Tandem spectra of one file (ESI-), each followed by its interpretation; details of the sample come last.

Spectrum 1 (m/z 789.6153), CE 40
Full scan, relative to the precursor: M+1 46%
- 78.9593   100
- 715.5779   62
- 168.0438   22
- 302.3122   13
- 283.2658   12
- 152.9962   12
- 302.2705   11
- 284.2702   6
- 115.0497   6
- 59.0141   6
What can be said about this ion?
Lipid SM 36:1;O2 (C41H83N2O6P, [M+CH3COO]-); chains and positions are not fixed. Estimated probability 0.97. RT 943 s.
Peak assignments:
715.5779: C40H80N2O6P- (C3H6O2 lost)
302.2705: C17H36NO3-
283.2658: C18H35O2-
168.0438: C4H11NO4P-
152.9962: C3H6O5P-
78.9593: O3P-
59.0141: C2H3O2-

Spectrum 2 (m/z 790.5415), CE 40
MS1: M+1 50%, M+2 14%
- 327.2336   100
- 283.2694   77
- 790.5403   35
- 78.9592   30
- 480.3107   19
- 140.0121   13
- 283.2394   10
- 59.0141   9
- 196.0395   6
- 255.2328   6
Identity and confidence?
Ion C45H77NO8P-, likely [M-H]- of C45H78NO8P; structure open. Likely class: Glycerophospholipids. Estimated probability 0.99. RT 915 s.
Peak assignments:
790.5403: C45H77NO8P- (precursor)
480.3107: C23H47NO7P-
327.2336: C22H31O2-
255.2328: C16H31O2-
196.0395: C5H11NO5P-
140.0121: C2H7NO4P-
78.9592: O3P-
59.0141: C2H3O2-

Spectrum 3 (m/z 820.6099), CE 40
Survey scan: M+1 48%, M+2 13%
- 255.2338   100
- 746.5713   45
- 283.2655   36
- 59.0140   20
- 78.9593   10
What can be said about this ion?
Head-group and chain ions give phosphatidylcholine: PC 16:0_18:0, C42H84NO8P, [M+CH3COO]-. The spectrum gives chain length, not branching or attachment site. RT 950 s.
Peak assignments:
746.5713: C41H81NO8P- (C3H6O2 lost)
283.2655: C18H35O2-
255.2338: C16H31O2-
78.9593: O3P-
59.0140: C2H3O2-

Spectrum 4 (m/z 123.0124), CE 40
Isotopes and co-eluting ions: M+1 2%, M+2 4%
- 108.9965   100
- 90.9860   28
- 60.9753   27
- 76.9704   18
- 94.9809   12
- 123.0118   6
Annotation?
Tentative composition C3H7O3S-. Estimated probability 0.63. RT 944 s.
Peak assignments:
123.0118: C3H7O3S- (precursor)
108.9965: C2H5O3S- (CH2 lost)
94.9809: CH3O3S- (C2H4 lost)
90.9860: C2H3O2S- (CH4O lost)
76.9704: CHO2S- (C2H6O lost)
60.9753: CHOS- (C2H6O2 lost)

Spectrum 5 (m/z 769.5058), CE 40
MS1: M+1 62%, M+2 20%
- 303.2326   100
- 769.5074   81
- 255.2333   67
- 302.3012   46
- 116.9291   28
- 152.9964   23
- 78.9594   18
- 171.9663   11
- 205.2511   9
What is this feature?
Lipid: PG 16:0_20:4 (C42H75O10P, [M-H]-). Double-bond positions are not determined. RT 937 s.
Peak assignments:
769.5074: C42H74O10P- (precursor)
255.2333: C16H31O2-
152.9964: C3H6O5P-
78.9594: O3P-

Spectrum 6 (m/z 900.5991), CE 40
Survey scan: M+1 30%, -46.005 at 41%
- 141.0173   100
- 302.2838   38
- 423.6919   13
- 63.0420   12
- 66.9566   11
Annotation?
Unassigned. RT 968 s.

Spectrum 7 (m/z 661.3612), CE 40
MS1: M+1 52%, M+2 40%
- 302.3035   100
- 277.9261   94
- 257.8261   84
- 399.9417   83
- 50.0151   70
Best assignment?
No annotation. RT 943 s.

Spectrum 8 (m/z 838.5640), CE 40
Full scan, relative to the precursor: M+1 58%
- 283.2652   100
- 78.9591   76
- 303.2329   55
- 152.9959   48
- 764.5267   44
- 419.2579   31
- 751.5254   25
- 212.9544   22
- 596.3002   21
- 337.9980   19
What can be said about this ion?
The ion is C46H81NO10P-. Likely class: Glycerophospholipids. Estimated probability 0.91. RT 958 s.
Peak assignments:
764.5267: C43H75NO8P- (C3H6O2 lost)
596.3002: C30H47NO9P-
419.2579: C21H40O6P-
303.2329: C20H31O2-
283.2652: C18H35O2-
152.9959: C3H6O5P-
78.9591: O3P-

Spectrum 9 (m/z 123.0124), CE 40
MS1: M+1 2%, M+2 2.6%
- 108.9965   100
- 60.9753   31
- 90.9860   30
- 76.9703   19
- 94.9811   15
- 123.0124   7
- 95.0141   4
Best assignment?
Tentative composition C3H7O3S-. Estimated probability 0.63. RT 954 s.
Peak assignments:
123.0124: C3H7O3S- (precursor)
108.9965: C2H5O3S- (CH2 lost)
94.9811: CH3O3S- (C2H4 lost)
90.9860: C2H3O2S- (CH4O lost)
76.9703: CHO2S- (C2H6O lost)
60.9753: CHOS- (C2H6O2 lost)

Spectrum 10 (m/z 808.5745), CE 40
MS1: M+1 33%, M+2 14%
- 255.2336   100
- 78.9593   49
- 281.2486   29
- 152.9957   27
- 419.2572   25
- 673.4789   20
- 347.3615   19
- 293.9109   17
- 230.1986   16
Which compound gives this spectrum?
Not annotated. RT 947 s.

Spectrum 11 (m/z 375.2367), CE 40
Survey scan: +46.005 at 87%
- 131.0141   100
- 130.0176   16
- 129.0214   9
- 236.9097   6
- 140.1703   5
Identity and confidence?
Unknown. RT 911 s.

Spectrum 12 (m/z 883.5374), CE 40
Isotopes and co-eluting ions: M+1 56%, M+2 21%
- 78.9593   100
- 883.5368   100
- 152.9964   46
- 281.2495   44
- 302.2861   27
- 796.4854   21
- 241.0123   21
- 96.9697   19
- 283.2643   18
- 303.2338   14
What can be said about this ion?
PI 18:1_20:4, C47H81O13P, [M-H]-; phosphatidylinositol by its class-specific fragments. RT 937 s.
Peak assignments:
883.5368: C47H80O13P- (precursor)
303.2338: C20H31O2-
283.2643: C18H35O2-
281.2495: C18H33O2-
241.0123: C6H10O8P-
152.9964: C3H6O5P-
96.9697: H2O4P-
78.9593: O3P-

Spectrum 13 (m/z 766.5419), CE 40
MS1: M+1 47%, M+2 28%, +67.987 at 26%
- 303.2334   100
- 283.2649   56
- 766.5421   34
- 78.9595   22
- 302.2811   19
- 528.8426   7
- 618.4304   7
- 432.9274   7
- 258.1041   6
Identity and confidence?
Lipid PE 38:4 (C43H78NO8P, [M-H]-); chains and positions are not fixed. Estimated probability 0.91. RT 953 s.
Peak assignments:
766.5421: C43H77NO8P- (precursor)
618.4304: C36H61NO5P-
303.2334: C20H31O2-
283.2649: C18H35O2-
78.9595: O3P-

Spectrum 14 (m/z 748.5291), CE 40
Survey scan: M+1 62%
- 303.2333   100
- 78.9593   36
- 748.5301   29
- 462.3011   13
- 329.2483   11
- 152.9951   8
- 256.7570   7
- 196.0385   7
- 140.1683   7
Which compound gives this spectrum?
Ion C43H75NO7P-, likely [M-H]- of C43H76NO7P; structure open. Likely class: Glycerophospholipids. Estimated probability 0.97. RT 899 s.
Peak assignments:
748.5301: C43H75NO7P- (precursor)
462.3011: C23H45NO6P-
303.2333: C20H31O2-
196.0385: C5H11NO5P-
78.9593: O3P-

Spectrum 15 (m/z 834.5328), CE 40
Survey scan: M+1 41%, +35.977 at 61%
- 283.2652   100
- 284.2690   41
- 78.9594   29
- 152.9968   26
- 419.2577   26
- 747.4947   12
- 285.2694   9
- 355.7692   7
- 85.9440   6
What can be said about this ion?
Ion C46H77NO10P-, likely [M-H]- of C46H78NO10P; structure open. Likely class: Glycerophospholipids. Estimated probability 0.93. RT 919 s.
Peak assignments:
419.2577: C21H40O6P-
283.2652: C18H35O2-
152.9968: C3H6O5P-
78.9594: O3P-

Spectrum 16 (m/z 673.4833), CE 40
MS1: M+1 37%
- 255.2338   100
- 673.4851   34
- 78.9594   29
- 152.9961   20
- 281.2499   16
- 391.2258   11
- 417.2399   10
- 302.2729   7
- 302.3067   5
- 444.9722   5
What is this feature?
Fragments are those of a phosphatidic acid. Mass fits PA 16:0_18:1, C37H71O8P, as [M-H]-. RT 964 s.
Peak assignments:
673.4851: C37H70O8P- (precursor)
391.2258: C19H36O6P-
281.2499: C18H33O2-
255.2338: C16H31O2-
152.9961: C3H6O5P-
78.9594: O3P-

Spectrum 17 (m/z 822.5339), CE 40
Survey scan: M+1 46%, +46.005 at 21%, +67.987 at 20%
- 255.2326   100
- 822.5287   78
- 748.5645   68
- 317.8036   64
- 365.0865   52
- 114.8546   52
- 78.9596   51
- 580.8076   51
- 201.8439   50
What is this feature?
Unassigned. RT 943 s.

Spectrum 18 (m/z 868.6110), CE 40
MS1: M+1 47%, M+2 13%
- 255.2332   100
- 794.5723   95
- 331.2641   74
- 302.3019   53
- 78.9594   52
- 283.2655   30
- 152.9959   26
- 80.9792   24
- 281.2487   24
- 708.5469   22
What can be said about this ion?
PC 16:0_22:4, C46H84NO8P, [M+CH3COO]-; phosphatidylcholine by its class-specific fragments. Double-bond positions are not determined. RT 957 s.
Peak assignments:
794.5723: C45H81NO8P- (C3H6O2 lost)
708.5469: C42H77O6P-•
283.2655: C18H35O2-
281.2487: C18H33O2-
255.2332: C16H31O2-
152.9959: C3H6O5P-
78.9594: O3P-

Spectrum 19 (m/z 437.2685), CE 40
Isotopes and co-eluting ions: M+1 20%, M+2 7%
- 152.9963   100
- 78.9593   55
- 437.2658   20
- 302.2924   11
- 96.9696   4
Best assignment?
The ion is C21H42O7P-. Likely class: Glycerophospholipids. Estimated probability 1.00. RT 908 s.
Peak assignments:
437.2658: C21H42O7P- (precursor)
152.9963: C3H6O5P-
96.9696: H2O4P-
78.9593: O3P-

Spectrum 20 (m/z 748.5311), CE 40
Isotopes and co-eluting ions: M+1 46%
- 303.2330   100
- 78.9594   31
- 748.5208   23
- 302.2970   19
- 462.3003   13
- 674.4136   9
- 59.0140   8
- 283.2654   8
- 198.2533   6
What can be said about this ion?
Ion C43H75NO7P-, likely [M-H]- of C43H76NO7P; structure open. Likely class: Glycerophospholipids. Estimated probability 0.94. RT 912 s.
Peak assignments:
462.3003: C23H45NO6P-
303.2330: C20H31O2-
283.2654: C18H35O2-
78.9594: O3P-
59.0140: C2H3O2-

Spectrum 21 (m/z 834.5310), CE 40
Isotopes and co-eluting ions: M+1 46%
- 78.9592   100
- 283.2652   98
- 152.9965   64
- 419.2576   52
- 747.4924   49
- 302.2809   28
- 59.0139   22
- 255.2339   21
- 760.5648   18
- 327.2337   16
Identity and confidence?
Ion C46H77NO10P-, likely [M-H]- of C46H78NO10P; structure open. Likely class: Glycerophospholipids. Estimated probability 0.96. RT 910 s.
Peak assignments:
419.2576: C21H40O6P-
327.2337: C22H31O2-
283.2652: C18H35O2-
255.2339: C16H31O2-
152.9965: C3H6O5P-
78.9592: O3P-
59.0139: C2H3O2-

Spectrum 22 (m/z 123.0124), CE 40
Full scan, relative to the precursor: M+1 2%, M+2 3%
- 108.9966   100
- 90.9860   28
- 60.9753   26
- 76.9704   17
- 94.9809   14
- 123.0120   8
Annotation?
Tentative composition C3H7O3S-. Estimated probability 0.63. RT 965 s.
Peak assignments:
123.0120: C3H7O3S- (precursor)
108.9966: C2H5O3S- (CH2 lost)
94.9809: CH3O3S- (C2H4 lost)
90.9860: C2H3O2S- (CH4O lost)
76.9704: CHO2S- (C2H6O lost)
60.9753: CHOS- (C2H6O2 lost)

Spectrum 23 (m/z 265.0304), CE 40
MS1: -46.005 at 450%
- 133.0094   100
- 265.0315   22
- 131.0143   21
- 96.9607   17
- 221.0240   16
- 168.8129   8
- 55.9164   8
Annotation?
No annotation. RT 913 s.

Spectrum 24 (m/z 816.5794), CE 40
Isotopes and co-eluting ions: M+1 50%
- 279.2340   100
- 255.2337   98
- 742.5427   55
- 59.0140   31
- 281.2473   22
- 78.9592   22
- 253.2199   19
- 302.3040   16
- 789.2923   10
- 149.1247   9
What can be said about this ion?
phosphatidylcholine; PC 16:0_18:2; C42H80NO8P; [M+CH3COO]-. Chain lengths come from the fragments; sn-positions and double-bond positions are open. RT 906 s.
Peak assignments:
742.5427: C41H77NO8P- (C3H6O2 lost)
279.2340: C18H31O2-
255.2337: C16H31O2-
78.9592: O3P-
59.0140: C2H3O2-

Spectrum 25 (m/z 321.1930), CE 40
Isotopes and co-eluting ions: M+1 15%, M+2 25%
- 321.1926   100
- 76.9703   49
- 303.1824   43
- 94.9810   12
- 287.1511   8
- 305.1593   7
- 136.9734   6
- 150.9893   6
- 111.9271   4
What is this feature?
Not annotated. RT 961 s.

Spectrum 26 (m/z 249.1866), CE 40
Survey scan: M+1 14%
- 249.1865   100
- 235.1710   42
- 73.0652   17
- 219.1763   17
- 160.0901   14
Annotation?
Ion C16H25O2-, likely [M-H]- of C16H26O2; structure open. Likely class: Benzene and substituted derivatives. Estimated probability 0.92. RT 941 s.
Peak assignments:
249.1865: C16H25O2- (precursor)
235.1710: C15H23O2- (CH2 lost)
219.1763: C15H23O- (CH2O lost)
160.0901: C11H12O-•
73.0652: C4H9O-
Ranked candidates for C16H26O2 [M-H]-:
2,6-ditert-butyl-4-(methoxymethyl)phenol, COCc1cc(C(C)(C)C)c(O)c(C(C)(C)C)c1 (43%)
not listed (57%)

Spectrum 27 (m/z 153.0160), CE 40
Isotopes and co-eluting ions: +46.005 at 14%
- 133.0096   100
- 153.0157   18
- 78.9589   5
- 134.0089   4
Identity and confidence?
No annotation. RT 939 s.

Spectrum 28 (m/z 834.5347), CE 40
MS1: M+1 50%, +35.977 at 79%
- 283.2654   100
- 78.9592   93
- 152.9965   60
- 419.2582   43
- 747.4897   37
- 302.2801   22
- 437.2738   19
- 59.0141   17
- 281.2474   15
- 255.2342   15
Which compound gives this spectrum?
Ion C46H77NO10P-, likely [M-H]- of C46H78NO10P; structure open. Likely class: Glycerophospholipids. Estimated probability 0.96. RT 909 s.
Peak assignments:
437.2738: C31H35NO-•
419.2582: C21H40O6P-
283.2654: C18H35O2-
255.2342: C16H31O2-
152.9965: C3H6O5P-
78.9592: O3P-
59.0141: C2H3O2-

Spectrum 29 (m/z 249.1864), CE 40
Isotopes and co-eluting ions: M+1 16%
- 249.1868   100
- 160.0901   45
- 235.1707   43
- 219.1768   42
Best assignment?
Ion C16H25O2-, likely [M-H]- of C16H26O2; structure open. Likely class: Benzene and substituted derivatives. Estimated probability 0.99. RT 955 s.
Peak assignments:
249.1868: C16H25O2- (precursor)
235.1707: C15H23O2- (CH2 lost)
219.1768: C15H23O- (CH2O lost)
160.0901: C11H12O-•
Ranked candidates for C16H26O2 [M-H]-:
2,6-ditert-butyl-4-(methoxymethyl)phenol, COCc1cc(C(C)(C)C)c(O)c(C(C)(C)C)c1 (28%)
4-(methoxymethyl)-2,6-bis(2-methylpropyl)phenol, COCc1cc(CC(C)C)c(O)c(CC(C)C)c1 (6%)
Cc1cc(C(C)(C)CC(C)(C)C)cc(CO)c1O (6%)
2,6-di(butan-2-yl)-4-(methoxymethyl)phenol, CCC(C)c1cc(COC)cc(C(C)CC)c1O (4%)
not listed (56%)

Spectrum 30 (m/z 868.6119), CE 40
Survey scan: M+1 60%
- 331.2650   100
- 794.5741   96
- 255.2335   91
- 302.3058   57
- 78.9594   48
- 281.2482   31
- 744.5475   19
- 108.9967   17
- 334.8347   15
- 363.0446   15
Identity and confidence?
Head-group and chain ions give phosphatidylcholine: PC 16:0_22:4, C46H84NO8P, [M+CH3COO]-. RT 966 s.
Peak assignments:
794.5741: C45H81NO8P- (C3H6O2 lost)
744.5475: C45H77O6P-•
331.2650: C22H35O2-
255.2335: C16H31O2-
78.9594: O3P-

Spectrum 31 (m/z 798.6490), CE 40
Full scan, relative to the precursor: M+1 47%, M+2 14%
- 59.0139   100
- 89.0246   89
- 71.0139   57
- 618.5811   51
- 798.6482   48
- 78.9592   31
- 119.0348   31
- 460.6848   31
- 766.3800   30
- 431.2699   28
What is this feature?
Lipid HexCer 40:1;O3 (C46H89NO9, [M-H]-); chains and positions are not fixed. Estimated probability 0.92. RT 942 s.
Peak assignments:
798.6482: C46H88NO9- (precursor)
431.2699: C25H37NO5-•
119.0348: C4H7O4-
89.0246: C3H5O3-
71.0139: C3H3O2-
59.0139: C2H3O2-

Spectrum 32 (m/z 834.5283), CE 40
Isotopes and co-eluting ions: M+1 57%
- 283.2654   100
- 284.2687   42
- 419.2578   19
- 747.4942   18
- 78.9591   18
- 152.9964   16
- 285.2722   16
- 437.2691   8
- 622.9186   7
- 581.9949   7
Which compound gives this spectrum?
Ion C46H77NO10P-, likely [M-H]- of C46H78NO10P; structure open. Likely class: Glycerophospholipids. Estimated probability 0.95. RT 922 s.
Peak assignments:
437.2691: C21H42O7P-
419.2578: C21H40O6P-
283.2654: C18H35O2-
152.9964: C3H6O5P-
78.9591: O3P-

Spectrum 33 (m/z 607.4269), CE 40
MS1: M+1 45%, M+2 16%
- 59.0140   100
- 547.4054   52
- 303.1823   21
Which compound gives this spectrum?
Formula only (level 4): ion C32H63O8S-; adduct uncertain. RT 904 s.
Peak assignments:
547.4054: C30H59O6S- (C2H4O2 lost)
303.1823: C15H27O6-
59.0140: C2H3O2-

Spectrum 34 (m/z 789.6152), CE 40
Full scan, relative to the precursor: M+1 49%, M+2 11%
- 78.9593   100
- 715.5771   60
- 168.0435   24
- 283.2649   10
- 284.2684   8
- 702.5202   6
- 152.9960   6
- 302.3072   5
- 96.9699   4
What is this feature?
Lipid SM 36:1;O2 (C41H83N2O6P, [M+CH3COO]-); chains and positions are not fixed. Estimated probability 0.98. RT 964 s.
Peak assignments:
715.5771: C40H80N2O6P- (C3H6O2 lost)
302.3072: C18H40NO2-
283.2649: C18H35O2-
168.0435: C4H11NO4P-
152.9960: C3H6O5P-
96.9699: H2O4P-
78.9593: O3P-

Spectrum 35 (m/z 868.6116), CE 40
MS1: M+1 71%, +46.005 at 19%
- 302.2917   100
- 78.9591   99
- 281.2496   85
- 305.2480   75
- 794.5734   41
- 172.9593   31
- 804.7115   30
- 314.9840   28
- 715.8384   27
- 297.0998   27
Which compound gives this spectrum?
[M+CH3COO]- of PC 18:1_20:3, C46H84NO8P (rule-based lipid annotation). RT 945 s.
Peak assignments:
794.5734: C45H81NO8P- (C3H6O2 lost)
297.0998: C14H17O7-
281.2496: C18H33O2-
78.9591: O3P-

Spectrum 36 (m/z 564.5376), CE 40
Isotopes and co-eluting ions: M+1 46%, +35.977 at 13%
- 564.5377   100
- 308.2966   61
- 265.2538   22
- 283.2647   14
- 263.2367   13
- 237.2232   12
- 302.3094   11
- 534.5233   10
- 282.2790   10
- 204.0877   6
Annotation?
Cer 36:1;O2, C36H71NO3, [M-H]- (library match). Sum composition; the individual chains are not resolved. Belongs to ceramide. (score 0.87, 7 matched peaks). RT 932 s.
Peak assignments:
564.5377: C36H70NO3- (precursor)
308.2966: C20H38NO-
283.2647: C18H35O2-
265.2538: C18H33O-
237.2232: C16H29O-

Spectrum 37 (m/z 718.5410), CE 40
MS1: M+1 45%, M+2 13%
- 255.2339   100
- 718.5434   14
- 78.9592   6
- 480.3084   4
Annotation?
The ion is C39H77NO8P-. Likely class: Glycerophospholipids. Estimated probability 1.00. RT 963 s.
Peak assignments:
718.5434: C39H77NO8P- (precursor)
255.2339: C16H31O2-
78.9592: O3P-

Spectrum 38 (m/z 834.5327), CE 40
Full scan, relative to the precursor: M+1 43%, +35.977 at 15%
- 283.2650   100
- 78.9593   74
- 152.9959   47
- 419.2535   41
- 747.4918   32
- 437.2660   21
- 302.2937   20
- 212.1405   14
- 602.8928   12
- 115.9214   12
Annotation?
Ion C46H77NO10P-, likely [M-H]- of C46H78NO10P; structure open. Likely class: Glycerophospholipids. Estimated probability 0.97. RT 938 s.
Peak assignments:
283.2650: C18H35O2-
152.9959: C3H6O5P-
78.9593: O3P-

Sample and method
Sample origin: Mus musculus
Mass spectrometer: Thermo Q Exactive HF hybrid Orbitrap
Preparation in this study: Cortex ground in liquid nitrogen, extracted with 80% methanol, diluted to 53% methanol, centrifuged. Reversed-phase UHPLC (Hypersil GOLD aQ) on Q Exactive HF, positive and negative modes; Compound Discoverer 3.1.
This injection: strain: C57 (wild-type control for Shank3b); material: anterior cingulate cortex; genotype: wild type; treatment: WT; chromatography: Reversed phase; Thermo Hypersil GOLD aQ (100 x 2.1mm,1.9um)
Data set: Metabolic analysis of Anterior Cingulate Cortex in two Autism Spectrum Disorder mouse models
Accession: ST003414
